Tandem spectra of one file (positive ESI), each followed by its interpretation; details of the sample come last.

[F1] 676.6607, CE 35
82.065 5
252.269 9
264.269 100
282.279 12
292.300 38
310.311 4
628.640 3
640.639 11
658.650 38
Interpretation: Cer 44:2;O2, C44H85NO3, [M+H]+; ceramide by its class-specific fragments. Only the total of carbons and double bonds is known. Observed at 624 s.
Annotated peaks: 82.065 C5H8N+ | 252.269 C17H34N+ | 264.269 C18H34N+ | 282.279 C18H36NO+ | 292.300 C20H38N+ | 640.639 C44H82NO+ loss of 2 H2O | 658.650 C44H84NO2+ loss of H2O

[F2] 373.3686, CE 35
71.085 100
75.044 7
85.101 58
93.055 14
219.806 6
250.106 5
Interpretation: C23H49O3+; most likely C23H48O3 as [M+H]+. No structure assigned. Estimated probability 0.94. Observed at 624 s.
Annotated peaks: 71.085 C5H11+ | 75.044 C3H7O2+ | 85.101 C6H13+ | 93.055 C3H9O3+

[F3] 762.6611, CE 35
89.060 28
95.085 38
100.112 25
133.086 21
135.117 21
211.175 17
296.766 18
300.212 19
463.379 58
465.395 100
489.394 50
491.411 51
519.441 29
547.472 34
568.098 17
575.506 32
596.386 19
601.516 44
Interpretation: The ion is C47H88NO6+. Estimated probability 1.00. Observed at 637 s.
Annotated peaks: 95.085 C7H11+ | 135.117 C10H15+ | 463.379 C29H51O4+ | 465.395 C29H53O4+ | 489.394 C31H53O4+ | 491.411 C31H55O4+ | 519.441 C33H59O4+ | 547.472 C35H63O4+ | 601.516 C39H69O4+ loss of C8H19NO2

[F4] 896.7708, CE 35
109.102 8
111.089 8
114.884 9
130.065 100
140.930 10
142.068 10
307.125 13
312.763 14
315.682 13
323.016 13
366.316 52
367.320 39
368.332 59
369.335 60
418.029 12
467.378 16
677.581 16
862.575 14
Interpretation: The ion is C57H102NO6+. Estimated probability 0.99. Observed at 647 s.
Annotated peaks: 109.102 C8H13+ | 366.316 C26H40N+ | 367.320 C23H43O3+ | 368.332 C26H42N+ | 369.335 C23H45O3+

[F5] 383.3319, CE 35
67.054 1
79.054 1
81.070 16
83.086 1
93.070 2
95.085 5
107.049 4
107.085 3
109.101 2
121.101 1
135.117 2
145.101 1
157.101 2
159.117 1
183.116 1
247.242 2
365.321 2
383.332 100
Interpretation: The ion is C27H43O+. Likely class: Steroids and steroid derivatives. Estimated probability 1.00. Observed at 647 s.
Annotated peaks: 67.054 C5H7+ | 79.054 C6H7+ | 81.070 C6H9+ | 83.086 C6H11+ | 93.070 C7H9+ | 95.085 C7H11+ | 107.049 C7H7O+ | 107.085 C8H11+ | 109.101 C8H13+ | 121.101 C9H13+ | 135.117 C10H15+ | 145.101 C11H13+ | 157.101 C12H13+ | 159.117 C12H15+ | 183.116 C14H15+ | 247.242 C18H31+ loss of C9H12O | 365.321 C27H41+ loss of H2O | 383.332 C27H43O+ precursor

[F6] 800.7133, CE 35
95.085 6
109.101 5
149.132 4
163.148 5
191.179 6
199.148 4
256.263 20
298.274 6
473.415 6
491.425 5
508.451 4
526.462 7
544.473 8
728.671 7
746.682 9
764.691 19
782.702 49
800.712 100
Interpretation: C51H94NO5+; most likely C51H93NO5 as [M+H]+. No structure assigned. Estimated probability 0.93. Observed at 649 s.
Annotated peaks: 95.085 C7H11+ | 109.101 C8H13+ | 149.132 C11H17+ | 163.148 C12H19+ | 191.179 C14H23+ | 199.148 C15H19+ | 256.263 C16H34NO+ | 298.274 C18H36NO2+ | 526.462 C35H60NO2+ | 544.473 C35H62NO3+ | 728.671 C51H86NO+ loss of H8O4 | 746.682 C51H88NO2+ loss of 3 H2O | 764.691 C51H90NO3+ loss of 2 H2O | 782.702 C51H92NO4+ loss of H2O | 800.712 C51H94NO5+ precursor

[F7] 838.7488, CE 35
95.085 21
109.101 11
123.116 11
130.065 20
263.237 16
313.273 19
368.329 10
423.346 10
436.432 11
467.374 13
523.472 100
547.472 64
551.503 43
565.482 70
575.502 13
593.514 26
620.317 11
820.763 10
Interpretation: The ion is C51H100NO7+. Estimated probability 0.95. Observed at 660 s.
Annotated peaks: 95.085 C7H11+ | 109.101 C8H13+ | 123.116 C9H15+ | 263.237 C18H31O+ | 313.273 C19H37O3+ | 423.346 C26H47O4+ | 467.374 C28H51O5+ | 523.472 C33H63O4+ | 551.503 C35H67O4+ | 565.482 C35H65O5+ | 593.514 C37H69O5+

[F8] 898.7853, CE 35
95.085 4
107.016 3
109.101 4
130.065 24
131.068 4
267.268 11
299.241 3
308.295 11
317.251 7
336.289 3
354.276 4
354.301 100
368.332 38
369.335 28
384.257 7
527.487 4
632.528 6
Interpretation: The ion is C57H104NO6+. This ion alone may not settle the call. Estimated probability 0.92. Observed at 670 s.
Annotated peaks: 95.085 C7H11+ | 130.065 C9H8N+ | 267.268 C18H35O+ | 308.295 C20H38NO+ | 354.301 C21H40NO3+ | 368.332 C26H42N+ | 369.335 C23H45O3+

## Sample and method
Species: Homo sapiens
MS platform: Obitrap ID-X Tribrid
Sample metadata: time: 834 days post-mortem; method: reversed-phase C18, positive ESI, lipidomics; clinical group: deceased body donor; material: tibial bone; decomposition stage: Skeletonised
Project: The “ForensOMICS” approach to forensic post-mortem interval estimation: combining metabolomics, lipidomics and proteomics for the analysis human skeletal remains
